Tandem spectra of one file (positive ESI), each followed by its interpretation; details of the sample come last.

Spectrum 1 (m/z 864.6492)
99.8517 : 4, 184.0737 : 100 = C5H15NO4P+, 340.9502 : 5, 714.6841 : 5
Call: C50H91NO8P+; most likely C50H90NO8P as [M+H]+. No structure assigned. (p = 0.92).

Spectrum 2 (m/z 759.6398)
184.0736 : 100 = C5H15NO4P+
Call: sphingomyelin; SM 38:1;O2; C43H87N2O6P; [M+H]+.

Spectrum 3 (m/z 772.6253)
184.0736 : 100 = C5H15NO4P+, 341.3052 : 7 = C21H41O3+, 342.3083 : 7, 343.3128 : 4, 630.5535 : 4, 631.5573 : 29
Call: [M+H]+ of PC O-36:2, C44H86NO7P (rule-based lipid annotation).

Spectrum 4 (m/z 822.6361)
160.1705 : 3, 184.0735 : 100 = C5H15NO4P+, 628.8430 : 4, 662.8263 : 4, 681.5747 : 14, 747.9431 : 3
Call: ether phosphatidylcholine; PC O-40:5; C48H88NO7P; [M+H]+.

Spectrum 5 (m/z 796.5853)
184.0736 : 100 = C5H15NO4P+, 655.5678 : 9 = C43H75O4+
Call: Ion formula C45H83NO8P+; adduct and structure open. (p = 1.00).

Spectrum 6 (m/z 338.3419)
69.0703 : 13 = C5H9+, 81.0701 : 13 = C6H9+, 83.0857 : 27 = C6H11+, 95.0856 : 20 = C7H11+, 97.1012 : 20 = C7H13+, 111.1170 : 14 = C8H15+, 149.1328 : 13 = C11H17+, 303.3059 : 29 = C22H39+ (H2O + NH3 lost), 321.3154 : 39 = C22H41O+ (NH3 lost), 338.3420 : 100 = precursor
Call: C22H43NO, seen as [M+H]+: FA 22:1 amide.

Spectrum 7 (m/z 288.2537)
88.0759 : 42 = C4H10NO+, 106.0864 : 100 = C4H12NO2+, 227.2010 : 23 = C14H27O2+ (C2H7NO lost), 288.2533 : 28 = precursor
Call: Putatively Lauryl diethanolamide (C16H33NO3, [M+H]+): CCCCCCCCCCCC(=O)N(CCO)CCO The spectrum does not place double bonds or branches.

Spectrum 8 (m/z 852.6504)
68.9263 : 5, 145.0447 : 5, 184.0737 : 100 = C5H15NO4P+, 557.2529 : 5, 685.8258 : 7
Call: Ion formula C49H91NO8P+; adduct and structure open. Likely class: Glycerophospholipids. (p = 0.92).

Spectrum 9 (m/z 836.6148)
86.0966 : 34 = C5H12N+, 146.9821 : 58 = C2H5NaO4P+, 184.0745 : 13, 413.0289 : 10, 451.7681 : 10, 602.0209 : 10, 631.5634 : 13 = C39H76NaO4+, 653.5519 : 100, 777.5327 : 48, 836.6072 : 40 = precursor
Call: Lipid PC 38:2 (C46H88NO8P, [M+Na]+); chains and positions are not fixed. Another ion of the same compound would help confirm this. (p = 0.91).

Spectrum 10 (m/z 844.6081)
321.3152 : 5 = C22H41O+, 659.5984 : 100 = C43H79O4+, 746.5068 : 29
Call: Fragments are those of a phosphatidylserine. Mass fits PS 40:2, C46H86NO10P, as [M+H]+.

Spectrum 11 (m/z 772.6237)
184.0737 : 100 = C5H15NO4P+
Call: Lipid PC O-36:2 (C44H86NO7P, [M+H]+); chains and positions are not fixed. (p = 0.99).

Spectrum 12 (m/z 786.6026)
184.0737 : 100 = C5H15NO4P+, 185.0774 : 5
Call: Ion formula C44H85NO8P+; adduct and structure open. (p = 1.00).

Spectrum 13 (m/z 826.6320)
86.0965 : 4, 162.9564 : 6, 184.0737 : 100 = C5H15NO4P+, 415.1704 : 3, 544.6443 : 3
Call: Ion formula C47H89NO8P+; adduct and structure open. (p = 0.91).

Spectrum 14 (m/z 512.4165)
50.0139 : 8, 89.0598 : 82 = C4H9O2+, 133.0859 : 100 = C6H13O3+, 177.1125 : 18 = C8H17O4+, 208.2109 : 8, 256.2651 : 13, 283.2641 : 12, 327.2005 : 66 = C14H31O8+, 337.3744 : 9, 395.3714 : 9
Call: C26H58NO8+; most likely C26H54O8 as [M+NH4]+. No structure assigned. Likely class: Organooxygen compounds. (p = 0.94).
Ranked candidates for C26H54O8 [M+NH4]+: 0.30 Dodecylheptaglycol, CCCCCCCCCCCCOCCOCCOCCOCCOCCOCCOCCO; 0.05 CCCCCCCCCCC(C)OCCOCCOCCOCCOCCOCCOCCO (in silico); 0.65 something else

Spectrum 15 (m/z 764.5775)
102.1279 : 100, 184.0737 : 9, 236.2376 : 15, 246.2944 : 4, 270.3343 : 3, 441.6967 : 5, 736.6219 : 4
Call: Unknown.

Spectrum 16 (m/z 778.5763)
81.0701 : 5 = C6H9+, 95.0856 : 9 = C7H11+, 116.1436 : 35 = C7H18N+, 121.1014 : 5 = C9H13+, 184.0738 : 30 = C5H15NO4P+, 185.0768 : 9, 294.3169 : 10 = C20H40N+, 307.2998 : 4 = C21H39O+, 387.2897 : 100 = C25H39O3+, 392.2922 : 23 = C20H43NO4P+
Call: Ion formula C45H81NO7P+; adduct and structure open. (p = 0.97).

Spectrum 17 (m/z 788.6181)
184.0737 : 100 = C5H15NO4P+
Call: Lipid PC 36:1 (C44H86NO8P, [M+H]+); chains and positions are not fixed. (p = 0.97).

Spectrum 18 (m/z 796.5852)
81.0702 : 4, 95.0855 : 4 = C7H11+, 107.0858 : 3, 184.0736 : 87 = C5H15NO4P+, 205.1955 : 4 = C15H25+, 271.2433 : 3, 367.3213 : 46 = C23H43O3+, 655.5677 : 100 = C43H75O4+
Call: Ion formula C45H83NO8P+; adduct and structure open. Likely class: Glycerophospholipids. (p = 0.99).

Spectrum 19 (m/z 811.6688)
86.0966 : 4, 146.9819 : 5, 184.0736 : 100 = C5H15NO4P+, 628.5366 : 5, 752.5323 : 3
Call: Lipid SM 42:3;O2 (C47H91N2O6P, [M+H]+); chains and positions are not fixed. (p = 0.99).

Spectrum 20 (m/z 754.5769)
67.0547 : 4 = C5H7+, 81.0701 : 5 = C6H9+, 83.0858 : 5 = C6H11+, 95.0856 : 5 = C7H11+, 109.1013 : 5 = C8H13+, 292.3004 : 4, 339.2903 : 4, 365.3054 : 100 = C23H41O3+, 390.2765 : 25 = C20H41NO4P+, 613.5548 : 3
Call: Ion formula C43H81NO7P+; adduct and structure open. Likely class: Glycerophospholipids. (p = 0.99).

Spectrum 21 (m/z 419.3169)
57.0702 : 31 = C4H9+, 60.9095 : 4, 71.0858 : 92 = C5H11+, 85.1014 : 58 = C6H13+, 127.1483 : 6 = C9H19+, 149.0233 : 100 = C8H5O3+, 158.1056 : 5, 209.7733 : 6
Call: Formula C26H42O4 ([M+H]+), rings plus double bonds: 6. No structure assigned.

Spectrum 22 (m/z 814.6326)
184.0736 : 100 = C5H15NO4P+
Call: C46H89NO8P+; most likely C46H88NO8P as [M+H]+. No structure assigned. (p = 1.00).

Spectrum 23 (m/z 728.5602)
81.0701 : 11 = C6H9+, 83.0856 : 6 = C6H11+, 95.0857 : 11 = C7H11+, 121.1018 : 6 = C9H13+, 337.2739 : 100 = C21H37O3+, 339.2899 : 53 = C21H39O3+, 364.2626 : 9, 365.3055 : 43 = C23H41O3+, 390.2762 : 12 = C20H41NO4P+, 392.2927 : 27 = C20H43NO4P+
Call: C41H79NO7P+; most likely C41H78NO7P as [M+H]+. No structure assigned. (p = 0.98).

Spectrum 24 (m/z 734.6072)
184.0737 : 100 = C5H15NO4P+
Call: [M+H]+ of PC O-33:0, C41H84NO7P (rule-based lipid annotation). Only the total of carbons and double bonds is known.

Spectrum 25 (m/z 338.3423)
57.0703 : 13 = C4H9+, 81.0703 : 13 = C6H9+, 83.0857 : 18 = C6H11+, 95.0857 : 22 = C7H11+, 97.1013 : 25 = C7H13+, 109.1015 : 16 = C8H13+, 111.1170 : 15 = C8H15+, 303.3054 : 26 = C22H39+ (H2O + NH3 lost), 321.3157 : 37 = C22H41O+ (NH3 lost), 338.3420 : 100 = precursor
Call: [M+H]+ of FA 22:1 amide, C22H43NO; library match, given at the level the spectrum supports.

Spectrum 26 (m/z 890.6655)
118.8619 : 4, 120.9059 : 3, 137.1578 : 4, 184.0737 : 100 = C5H15NO4P+, 345.7319 : 5, 427.2776 : 5
Call: Level 3: PC 44:6 | C52H92NO8P | [M+H]+. Sum composition; the individual chains are not resolved.

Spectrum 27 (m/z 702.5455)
59.0494 : 10 = C3H7O+, 59.9271 : 9, 126.0030 : 11, 135.1169 : 14 = C10H15+, 218.1771 : 11, 269.0619 : 11, 271.3146 : 12, 311.2581 : 100 = C19H35O3+, 339.2891 : 65 = C21H39O3+, 392.2916 : 23 = C20H43NO4P+
Call: Ion formula C39H77NO7P+; adduct and structure open. (p = 1.00).

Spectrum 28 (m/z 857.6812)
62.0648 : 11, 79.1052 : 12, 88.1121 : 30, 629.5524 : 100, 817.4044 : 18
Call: Unknown.

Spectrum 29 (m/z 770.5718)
57.0702 : 5 = C4H9+, 71.0857 : 6 = C5H11+, 81.0701 : 5 = C6H9+, 93.0702 : 6 = C7H9+, 95.0857 : 6 = C7H11+, 184.0737 : 33 = C5H15NO4P+, 205.1951 : 6 = C15H25+, 271.2420 : 5 = C20H31+, 341.3055 : 62 = C21H41O3+, 629.5517 : 100 = C41H73O4+
Call: Ion formula C43H81NO8P+; adduct and structure open. Likely class: Glycerophospholipids. (p = 1.00).

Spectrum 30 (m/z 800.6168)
184.0737 : 100 = C5H15NO4P+, 185.0772 : 5
Call: Ion formula C45H87NO8P+; adduct and structure open. (p = 1.00).

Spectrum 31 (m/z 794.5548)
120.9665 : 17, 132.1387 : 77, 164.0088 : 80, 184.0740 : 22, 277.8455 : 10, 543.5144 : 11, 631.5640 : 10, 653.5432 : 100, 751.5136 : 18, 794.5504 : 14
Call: No annotation.

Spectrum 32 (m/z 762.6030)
184.0736 : 100 = C5H15NO4P+, 185.0770 : 5
Call: C42H85NO8P+; most likely C42H84NO8P as [M+H]+. No structure assigned. Likely class: Glycerophospholipids. (p = 1.00).

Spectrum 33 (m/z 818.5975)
83.0859 : 4, 95.0860 : 3, 120.9671 : 4, 164.0084 : 9, 184.0736 : 35 = C5H15NO4P+, 633.5823 : 100 = C41H77O4+, 677.5459 : 8
Call: Lipid PS 38:1 (C44H84NO10P, [M+H]+); chains and positions are not fixed. (p = 1.00).

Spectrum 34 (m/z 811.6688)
86.0965 : 4 = C5H12N+, 146.9819 : 5, 184.0736 : 100 = C5H15NO4P+, 628.5352 : 3
Call: Lipid SM 42:3;O2 (C47H91N2O6P, [M+H]+); chains and positions are not fixed. (p = 0.99).

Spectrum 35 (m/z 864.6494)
184.0737 : 100 = C5H15NO4P+
Call: C50H91NO8P+; most likely C50H90NO8P as [M+H]+. No structure assigned. Likely class: Glycerophospholipids. (p = 1.00).

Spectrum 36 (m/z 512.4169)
50.9936 : 7, 59.0609 : 14, 89.0598 : 77 = C4H9O2+, 133.0861 : 95 = C6H13O3+, 153.0912 : 8 = C9H13O2+, 177.1123 : 32 = C8H17O4+, 196.2077 : 8, 256.2651 : 11 = C16H34NO+, 283.2625 : 18, 327.2020 : 100 = C14H31O8+
Call: C26H58NO8+; most likely C26H54O8 as [M+NH4]+. No structure assigned. (p = 0.94).
Ranked candidates for C26H54O8 [M+NH4]+: 0.30 Dodecylheptaglycol, CCCCCCCCCCCCOCCOCCOCCOCCOCCOCCOCCO; 0.05 CCCCCCCCCCC(C)OCCOCCOCCOCCOCCOCCOCCO (in silico); 0.65 something else

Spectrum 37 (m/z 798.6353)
184.0736 : 100 = C5H15NO4P+, 657.5728 : 6
Call: C46H89NO7P+; most likely C46H88NO7P as [M+H]+. No structure assigned. Likely class: Glycerophospholipids. (p = 1.00).

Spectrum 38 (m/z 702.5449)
81.0701 : 5 = C6H9+, 121.1016 : 8 = C9H13+, 135.1172 : 6 = C10H15+, 219.2115 : 6 = C16H27+, 237.2218 : 7 = C16H29O+, 294.3161 : 6 = C20H40N+, 311.2585 : 100 = C19H35O3+, 339.2898 : 23 = C21H39O3+, 364.2612 : 6 = C18H39NO4P+, 392.2929 : 27 = C20H43NO4P+
Call: Ion formula C39H77NO7P+; adduct and structure open. (p = 0.98).

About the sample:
Source: Homo sapiens
Mass spectrometer: Thermo Q Exactive Orbitrap
Preparation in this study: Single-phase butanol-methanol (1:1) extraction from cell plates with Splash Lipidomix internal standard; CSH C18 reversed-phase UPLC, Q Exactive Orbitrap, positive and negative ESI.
Method: positive polarity, reversed-phase C18
Strain: LNCaP AI
Material: LNCaP AI cells
Extract: butanol-methanol (1:1)
This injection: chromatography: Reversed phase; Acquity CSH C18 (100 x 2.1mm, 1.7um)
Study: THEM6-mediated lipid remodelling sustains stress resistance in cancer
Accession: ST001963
